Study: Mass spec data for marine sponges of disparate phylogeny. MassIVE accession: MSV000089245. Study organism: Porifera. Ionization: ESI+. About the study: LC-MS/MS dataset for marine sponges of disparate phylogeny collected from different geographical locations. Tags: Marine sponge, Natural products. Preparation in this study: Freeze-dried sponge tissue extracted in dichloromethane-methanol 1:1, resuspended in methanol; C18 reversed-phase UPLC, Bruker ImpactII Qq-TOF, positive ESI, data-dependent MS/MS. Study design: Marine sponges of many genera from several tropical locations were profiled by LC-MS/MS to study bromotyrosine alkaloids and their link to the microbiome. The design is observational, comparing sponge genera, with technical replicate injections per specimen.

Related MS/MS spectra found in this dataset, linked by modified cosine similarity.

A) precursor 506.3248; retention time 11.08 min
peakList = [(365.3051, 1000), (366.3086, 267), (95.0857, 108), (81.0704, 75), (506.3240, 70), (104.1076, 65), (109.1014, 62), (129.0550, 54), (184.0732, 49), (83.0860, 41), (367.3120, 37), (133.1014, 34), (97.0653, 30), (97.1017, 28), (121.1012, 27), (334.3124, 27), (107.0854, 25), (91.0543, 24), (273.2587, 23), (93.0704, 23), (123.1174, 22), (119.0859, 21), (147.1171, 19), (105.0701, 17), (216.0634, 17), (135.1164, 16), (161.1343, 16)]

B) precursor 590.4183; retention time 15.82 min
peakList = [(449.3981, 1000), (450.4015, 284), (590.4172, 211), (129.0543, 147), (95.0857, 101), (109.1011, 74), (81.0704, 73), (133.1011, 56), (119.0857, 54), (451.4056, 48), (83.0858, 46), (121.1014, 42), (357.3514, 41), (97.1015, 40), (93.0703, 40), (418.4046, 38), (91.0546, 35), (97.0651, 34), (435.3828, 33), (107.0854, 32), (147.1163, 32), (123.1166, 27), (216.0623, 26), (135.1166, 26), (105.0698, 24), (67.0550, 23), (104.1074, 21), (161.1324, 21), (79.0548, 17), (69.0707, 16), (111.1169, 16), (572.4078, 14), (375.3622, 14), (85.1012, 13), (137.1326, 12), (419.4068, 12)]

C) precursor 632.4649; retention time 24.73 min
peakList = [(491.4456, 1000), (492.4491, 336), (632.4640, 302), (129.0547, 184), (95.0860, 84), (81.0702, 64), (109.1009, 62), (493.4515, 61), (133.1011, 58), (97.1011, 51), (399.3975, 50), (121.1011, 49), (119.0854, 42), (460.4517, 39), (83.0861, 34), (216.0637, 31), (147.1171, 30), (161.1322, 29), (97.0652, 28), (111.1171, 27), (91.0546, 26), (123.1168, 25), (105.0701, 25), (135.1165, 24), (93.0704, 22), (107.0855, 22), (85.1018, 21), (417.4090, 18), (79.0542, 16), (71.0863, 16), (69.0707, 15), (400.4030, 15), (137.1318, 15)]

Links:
C vs A: delta m/z 126.1401, +C9H18
B vs A: delta m/z 84.0934, +C6H12

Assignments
A: lysophosphatidylethanolamine; LPE 20:2; C25H48NO7P; [M+H]+.
C: Ion formula C34H67NO7P+; adduct and structure open. Likely class: Glycerophospholipids. Estimated probability 0.96.
B: Fragments: 449.3981 C29H53O3+, 129.0543 C6H9O3+, 95.0857 C7H11+. Ion formula C31H61NO7P+; adduct and structure open. Likely class: Glycerophospholipids. Estimated probability 0.95.
